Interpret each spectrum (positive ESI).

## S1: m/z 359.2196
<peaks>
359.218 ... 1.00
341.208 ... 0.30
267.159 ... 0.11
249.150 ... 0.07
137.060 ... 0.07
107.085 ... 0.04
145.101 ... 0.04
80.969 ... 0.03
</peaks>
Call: Ion formula C20H32NaO4+; adduct and structure open. Estimated probability 0.96. Retention 249 s.
Peak assignments: 107.085 C8H11+ | 137.060 C8H9O2+ | 145.101 C11H13+ | 249.150 C15H21O3+ | 267.159 C15H23O4+ (C5H9Na lost) | 341.208 C20H30NaO3+ (H2O lost) | 359.218 C20H32NaO4+ (precursor)

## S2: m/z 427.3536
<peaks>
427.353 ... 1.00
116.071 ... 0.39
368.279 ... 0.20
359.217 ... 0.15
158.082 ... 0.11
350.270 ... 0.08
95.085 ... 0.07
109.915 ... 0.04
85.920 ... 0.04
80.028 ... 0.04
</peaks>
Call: Ion formula C24H47N2O4+; adduct and structure open. Estimated probability 0.99. Retention 249 s.
Peak assignments: 95.085 C7H11+ | 116.071 C5H10NO2+ | 158.082 C7H12NO3+ | 350.270 C21H36NO3+ (C3H11NO lost) | 368.279 C21H38NO4+ (C3H9N lost) | 427.353 C24H47N2O4+ (precursor)

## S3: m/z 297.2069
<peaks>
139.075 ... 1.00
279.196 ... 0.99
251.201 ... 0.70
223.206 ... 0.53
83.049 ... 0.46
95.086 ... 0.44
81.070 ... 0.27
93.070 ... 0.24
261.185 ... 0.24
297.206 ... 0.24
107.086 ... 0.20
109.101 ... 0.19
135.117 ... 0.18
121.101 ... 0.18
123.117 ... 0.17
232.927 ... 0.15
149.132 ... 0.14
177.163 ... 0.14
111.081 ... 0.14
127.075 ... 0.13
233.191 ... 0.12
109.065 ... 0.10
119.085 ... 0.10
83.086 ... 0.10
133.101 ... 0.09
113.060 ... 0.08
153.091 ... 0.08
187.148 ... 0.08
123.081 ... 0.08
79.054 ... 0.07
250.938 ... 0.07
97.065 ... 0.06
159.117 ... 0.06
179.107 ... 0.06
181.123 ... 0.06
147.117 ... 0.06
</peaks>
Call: Ion formula C17H29O4+; adduct and structure open. Estimated probability 0.97. Retention 255 s.
Peak assignments: 79.054 C6H7+ | 81.070 C6H9+ | 83.049 C5H7O+ | 83.086 C6H11+ | 93.070 C7H9+ | 95.086 C7H11+ | 97.065 C6H9O+ | 107.086 C8H11+ | 109.065 C7H9O+ | 109.101 C8H13+ | 111.081 C7H11O+ | 113.060 C6H9O2+ | 119.085 C9H11+ | 123.081 C8H11O+ | 123.117 C9H15+ | 127.075 C7H11O2+ | 133.101 C10H13+ | 135.117 C10H15+ | 139.075 C8H11O2+ | 147.117 C11H15+ | 149.132 C11H17+ | 153.091 C9H13O2+ | 159.117 C12H15+ | 177.163 C13H21+ | 179.107 C11H15O2+ | 181.123 C11H17O2+ | 187.148 C14H19+ | 223.206 C15H27O+ (C2H2O3 lost) | 233.191 C16H25O+ (CH2O2 + H2O lost) | 251.201 C16H27O2+ (CH2O2 lost) | 261.185 C17H25O2+ (2 H2O lost) | 279.196 C17H27O3+ (H2O lost) | 297.206 C17H29O4+ (precursor)

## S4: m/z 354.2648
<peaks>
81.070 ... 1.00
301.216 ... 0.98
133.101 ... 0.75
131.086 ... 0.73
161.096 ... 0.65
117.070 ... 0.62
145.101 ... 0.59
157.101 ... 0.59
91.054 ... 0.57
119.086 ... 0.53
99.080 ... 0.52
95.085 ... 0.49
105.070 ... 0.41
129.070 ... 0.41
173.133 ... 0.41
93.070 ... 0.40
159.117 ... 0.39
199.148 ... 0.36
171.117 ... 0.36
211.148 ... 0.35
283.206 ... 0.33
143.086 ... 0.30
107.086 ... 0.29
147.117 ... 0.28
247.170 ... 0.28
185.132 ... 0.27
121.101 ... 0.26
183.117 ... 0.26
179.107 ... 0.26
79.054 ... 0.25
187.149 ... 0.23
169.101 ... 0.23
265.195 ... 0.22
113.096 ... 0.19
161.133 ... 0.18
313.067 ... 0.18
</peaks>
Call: Best ion formula, uncertain: C20H36NO4+. Estimated probability 0.83. Retention 261 s.
Peak assignments: 79.054 C6H7+ | 81.070 C6H9+ | 91.054 C7H7+ | 93.070 C7H9+ | 95.085 C7H11+ | 99.080 C6H11O+ | 105.070 C8H9+ | 107.086 C8H11+ | 113.096 C7H13O+ | 117.070 C9H9+ | 119.086 C9H11+ | 129.070 C10H9+ | 131.086 C10H11+ | 133.101 C10H13+ | 143.086 C11H11+ | 145.101 C11H13+ | 147.117 C11H15+ | 157.101 C12H13+ | 159.117 C12H15+ | 161.096 C11H13O+ | 161.133 C12H17+ | 169.101 C13H13+ | 171.117 C13H15+ | 173.133 C13H17+ | 179.107 C11H15O2+ | 183.117 C14H15+ | 185.132 C14H17+ | 187.149 C14H19+ | 265.195 C20H25+ (H11NO4 lost) | 283.206 C20H27O+ (H9NO3 lost) | 301.216 C20H29O2+ (2 H2O + NH3 lost)

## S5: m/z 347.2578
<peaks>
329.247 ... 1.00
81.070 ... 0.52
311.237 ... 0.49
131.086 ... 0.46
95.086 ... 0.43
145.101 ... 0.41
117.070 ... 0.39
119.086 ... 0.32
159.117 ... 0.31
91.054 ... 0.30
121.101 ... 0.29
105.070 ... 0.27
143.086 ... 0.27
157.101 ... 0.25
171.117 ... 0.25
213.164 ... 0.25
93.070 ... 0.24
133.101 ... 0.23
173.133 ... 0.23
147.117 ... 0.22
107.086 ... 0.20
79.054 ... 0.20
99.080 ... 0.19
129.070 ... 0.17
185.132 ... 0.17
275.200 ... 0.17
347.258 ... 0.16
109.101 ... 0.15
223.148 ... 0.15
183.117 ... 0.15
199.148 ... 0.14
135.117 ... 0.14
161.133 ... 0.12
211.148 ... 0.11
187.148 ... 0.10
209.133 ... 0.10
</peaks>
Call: Ion formula C22H35O3+; adduct and structure open. Estimated probability 1.00. Retention 267 s.
Peak assignments: 79.054 C6H7+ | 81.070 C6H9+ | 91.054 C7H7+ | 93.070 C7H9+ | 95.086 C7H11+ | 99.080 C6H11O+ | 105.070 C8H9+ | 107.086 C8H11+ | 109.101 C8H13+ | 117.070 C9H9+ | 119.086 C9H11+ | 129.070 C10H9+ | 131.086 C10H11+ | 133.101 C10H13+ | 135.117 C10H15+ | 143.086 C11H11+ | 145.101 C11H13+ | 147.117 C11H15+ | 157.101 C12H13+ | 159.117 C12H15+ | 161.133 C12H17+ | 171.117 C13H15+ | 173.133 C13H17+ | 183.117 C14H15+ | 185.132 C14H17+ | 187.148 C14H19+ | 199.148 C15H19+ | 213.164 C16H21+ | 275.200 C18H27O2+ (C4H8O lost) | 311.237 C22H31O+ (2 H2O lost) | 329.247 C22H33O2+ (H2O lost) | 347.258 C22H35O3+ (precursor)

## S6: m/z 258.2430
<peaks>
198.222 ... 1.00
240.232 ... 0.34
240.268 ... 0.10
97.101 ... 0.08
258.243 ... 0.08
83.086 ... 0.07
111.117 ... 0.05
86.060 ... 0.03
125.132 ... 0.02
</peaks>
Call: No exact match. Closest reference: N-(10-hydroxy-10-methylundecyl)acetamide, CC(=O)NCCCCCCCCCC(C)(C)O ([M+H]+ 244.2271), shifted by +14.0157 (+CH2). (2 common, 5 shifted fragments) Likely C15H31NO2, observed as [M+H]+. Most simply one more CH2 (methylated form or homolog), position undetermined. The scaffold is a hypothesis. Retention 275 s.
Peak assignments: 83.086 C6H11+ | 86.060 C4H8NO+ | 97.101 C7H13+ | 111.117 C8H15+ | 125.132 C9H17+ | 198.222 C13H28N+ (C2H4O2 lost) | 240.232 C15H30NO+ (H2O lost) | 258.243 C15H32NO2+ (precursor)

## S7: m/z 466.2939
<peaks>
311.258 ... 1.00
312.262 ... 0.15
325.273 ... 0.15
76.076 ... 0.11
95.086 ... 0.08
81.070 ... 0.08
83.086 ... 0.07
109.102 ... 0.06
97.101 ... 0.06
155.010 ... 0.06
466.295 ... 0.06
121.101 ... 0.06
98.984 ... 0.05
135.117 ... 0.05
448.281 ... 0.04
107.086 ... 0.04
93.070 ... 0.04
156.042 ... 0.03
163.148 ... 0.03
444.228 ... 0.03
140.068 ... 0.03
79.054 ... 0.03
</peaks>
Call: Level 3: related to LPE 16:1, with +CH2 (+14.0157 Da). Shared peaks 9, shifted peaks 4. That gives C22H44NO7P ([M+H]+). The formula is firmer than the structure. Retention 275 s.
Peak assignments: 79.054 C6H7+ | 81.070 C6H9+ | 83.086 C6H11+ | 93.070 C7H9+ | 95.086 C7H11+ | 97.101 C7H13+ | 98.984 H4O4P+ | 107.086 C8H11+ | 109.102 C8H13+ | 135.117 C10H15+ | 155.010 C3H8O5P+ | 156.042 C3H11NO4P+ | 163.148 C12H19+ | 311.258 C19H35O3+ | 325.273 C20H37O3+ | 466.295 C22H45NO7P+ (precursor)

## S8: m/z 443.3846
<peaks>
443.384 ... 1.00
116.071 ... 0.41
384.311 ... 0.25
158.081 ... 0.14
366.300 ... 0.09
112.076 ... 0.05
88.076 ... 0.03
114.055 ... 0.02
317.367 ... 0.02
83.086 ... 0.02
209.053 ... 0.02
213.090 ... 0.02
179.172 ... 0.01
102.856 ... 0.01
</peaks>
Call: Formula only (level 4): C25H50N2O4, [M+H]+. Retention 278 s.
Peak assignments: 83.086 C6H11+ | 88.076 C4H10NO+ | 112.076 C6H10NO+ | 114.055 C5H8NO2+ | 116.071 C5H10NO2+ | 158.081 C7H12NO3+ | 366.300 C22H40NO3+ (C3H11NO lost) | 384.311 C22H42NO4+ (C3H9N lost) | 443.384 C25H51N2O4+ (precursor)

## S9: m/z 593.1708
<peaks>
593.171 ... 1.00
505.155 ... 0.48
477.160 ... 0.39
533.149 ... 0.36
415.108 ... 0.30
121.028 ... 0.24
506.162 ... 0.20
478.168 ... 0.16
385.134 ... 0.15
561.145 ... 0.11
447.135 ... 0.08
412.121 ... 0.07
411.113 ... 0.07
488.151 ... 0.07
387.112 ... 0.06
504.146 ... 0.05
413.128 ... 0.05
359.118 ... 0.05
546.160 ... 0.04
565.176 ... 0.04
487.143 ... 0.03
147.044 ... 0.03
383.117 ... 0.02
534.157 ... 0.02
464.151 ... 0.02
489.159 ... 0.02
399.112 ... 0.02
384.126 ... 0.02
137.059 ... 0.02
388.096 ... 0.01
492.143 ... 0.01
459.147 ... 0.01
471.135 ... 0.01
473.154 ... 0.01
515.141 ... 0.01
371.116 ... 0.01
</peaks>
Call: Level 4: C24H33O17+. Retention 281 s.
Peak assignments: 121.028 C7H5O2+ | 147.044 C9H7O2+ | 359.118 C12H23O12+ | 383.117 C14H23O12+ | 385.134 C14H25O12+ | 411.113 C15H23O13+ | 412.121 C15H24O13+• | 413.128 C15H25O13+ | 415.108 C14H23O14+ | 447.135 C15H27O15+ | 477.160 C20H29O13+ | 478.168 C20H30O13+• | 487.143 C21H27O13+ | 488.151 C21H28O13+• | 489.159 C21H29O13+ | 504.146 C21H28O14+• | 505.155 C21H29O14+ (C3H4O3 lost) | 506.162 C21H30O14+• | 533.149 C22H29O15+ (C2H4O2 lost) | 561.145 C23H29O16+ (CH4O lost) | 565.176 C23H33O16+ (CO lost) | 593.171 C24H33O17+ (precursor)

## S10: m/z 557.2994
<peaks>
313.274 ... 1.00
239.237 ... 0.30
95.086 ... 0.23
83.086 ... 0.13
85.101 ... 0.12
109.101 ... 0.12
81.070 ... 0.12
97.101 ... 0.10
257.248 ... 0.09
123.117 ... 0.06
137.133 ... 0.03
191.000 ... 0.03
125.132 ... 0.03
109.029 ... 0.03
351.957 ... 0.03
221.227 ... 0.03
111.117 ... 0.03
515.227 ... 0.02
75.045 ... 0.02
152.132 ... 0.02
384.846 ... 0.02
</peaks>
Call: Likely formula C25H48O11S ([M+H]+, ion C25H49O11S+). Likely class: Glycerolipids. Estimated probability 0.95. Retention 286 s.
Peak assignments: 81.070 C6H9+ | 83.086 C6H11+ | 85.101 C6H13+ | 95.086 C7H11+ | 97.101 C7H13+ | 109.101 C8H13+ | 123.117 C9H15+ | 239.237 C16H31O+ | 257.248 C16H33O2+ | 313.274 C19H37O3+

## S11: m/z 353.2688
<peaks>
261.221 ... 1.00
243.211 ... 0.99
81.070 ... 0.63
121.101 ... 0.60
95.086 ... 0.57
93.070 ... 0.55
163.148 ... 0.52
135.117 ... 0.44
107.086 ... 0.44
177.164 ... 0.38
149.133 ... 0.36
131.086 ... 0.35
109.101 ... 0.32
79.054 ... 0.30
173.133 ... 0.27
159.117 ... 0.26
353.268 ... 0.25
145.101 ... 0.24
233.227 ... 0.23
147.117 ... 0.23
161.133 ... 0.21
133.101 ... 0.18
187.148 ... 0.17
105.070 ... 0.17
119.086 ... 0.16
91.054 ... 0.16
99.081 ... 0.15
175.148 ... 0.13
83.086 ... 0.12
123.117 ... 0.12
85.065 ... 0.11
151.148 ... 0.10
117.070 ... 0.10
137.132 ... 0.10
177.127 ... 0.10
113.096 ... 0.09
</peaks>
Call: Lipid MG 18:3 (C21H36O4, [M+H]+); chains and positions are not fixed. Estimated probability 0.91. Retention 289 s.
Peak assignments: 79.054 C6H7+ | 81.070 C6H9+ | 83.086 C6H11+ | 85.065 C5H9O+ | 91.054 C7H7+ | 93.070 C7H9+ | 95.086 C7H11+ | 99.081 C6H11O+ | 105.070 C8H9+ | 107.086 C8H11+ | 109.101 C8H13+ | 113.096 C7H13O+ | 117.070 C9H9+ | 119.086 C9H11+ | 123.117 C9H15+ | 131.086 C10H11+ | 133.101 C10H13+ | 135.117 C10H15+ | 137.132 C10H17+ | 145.101 C11H13+ | 147.117 C11H15+ | 149.133 C11H17+ | 151.148 C11H19+ | 159.117 C12H15+ | 161.133 C12H17+ | 163.148 C12H19+ | 173.133 C13H17+ | 175.148 C13H19+ | 177.127 C12H17O+ | 177.164 C13H21+ | 187.148 C14H19+ | 233.227 C17H29+ | 243.211 C18H27+ | 261.221 C18H29O+ (C3H8O3 lost) | 353.268 C21H37O4+ (precursor)

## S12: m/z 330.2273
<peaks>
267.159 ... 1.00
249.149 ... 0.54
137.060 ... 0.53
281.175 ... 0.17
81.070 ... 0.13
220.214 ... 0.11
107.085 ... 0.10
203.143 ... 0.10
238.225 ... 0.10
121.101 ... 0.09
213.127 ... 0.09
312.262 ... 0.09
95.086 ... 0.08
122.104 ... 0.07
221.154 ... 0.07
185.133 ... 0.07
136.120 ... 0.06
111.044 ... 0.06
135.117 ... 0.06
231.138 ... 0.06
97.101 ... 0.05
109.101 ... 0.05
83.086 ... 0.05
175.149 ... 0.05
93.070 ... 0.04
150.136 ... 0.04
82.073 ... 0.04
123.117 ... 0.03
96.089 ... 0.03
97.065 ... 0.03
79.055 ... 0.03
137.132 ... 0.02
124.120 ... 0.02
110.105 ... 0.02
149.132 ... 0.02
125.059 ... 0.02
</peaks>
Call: Likely formula C17H28O5 ([M+NH4]+, ion C17H32NO5+). Estimated probability 0.94. Retention 293 s.
Possible structures for C17H28O5 [M+NH4]+ (probability): methyl 9-(2-methoxy-3,4-dimethyl-5-oxofuran-2-yl)nonanoate, COC(=O)CCCCCCCCC1(OC)OC(=O)C(C)=C1C (0.25) | dimethyl 2-(2-oxocyclododecyl)propanedioate, COC(=O)C(C(=O)OC)C1CCCCCCCCCCC1=O (0.08) | not listed (0.67)
Peak assignments: 81.070 C6H9+ | 83.086 C6H11+ | 93.070 C7H9+ | 95.086 C7H11+ | 97.101 C7H13+ | 107.085 C8H11+ | 109.101 C8H13+ | 111.044 C6H7O2+ | 135.117 C10H15+ | 137.060 C8H9O2+ | 175.149 C13H19+ | 185.133 C14H17+ | 203.143 C14H19O+ | 213.127 C15H17O+ | 221.154 C14H21O2+ | 231.138 C15H19O2+ (C2H13NO3 lost) | 249.149 C15H21O3+ (C2H11NO2 lost) | 267.159 C15H23O4+ (C2H9NO lost) | 281.175 C16H25O4+ (CH7NO lost)

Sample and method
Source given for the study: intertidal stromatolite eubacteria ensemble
Acquired on: Q Exactive
Preparation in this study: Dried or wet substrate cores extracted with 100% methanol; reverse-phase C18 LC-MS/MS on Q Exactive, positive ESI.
Core depth: 0-1cm
Setting: Middle of pool
Time: day 2
Extract: methanol (100%)
Material: stromatolite substrate core
Method: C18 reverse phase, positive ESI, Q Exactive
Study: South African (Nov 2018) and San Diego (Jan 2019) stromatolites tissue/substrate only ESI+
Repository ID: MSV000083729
